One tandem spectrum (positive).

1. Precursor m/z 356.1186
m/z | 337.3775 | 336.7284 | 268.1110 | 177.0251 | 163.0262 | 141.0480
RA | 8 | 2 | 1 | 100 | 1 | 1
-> Composition C12H22NO11+; not identified further. This ion alone may not settle the call. Retention time: 9.8 min. CE 35.

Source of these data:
Listed for the study as a whole: Physcomitrium patens, blank sample
Mass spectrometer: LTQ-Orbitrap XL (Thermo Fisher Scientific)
Sample metadata: treatment: control; organism: Physcomitrium patens; tissue: gametophore; strain: Gransden
Title: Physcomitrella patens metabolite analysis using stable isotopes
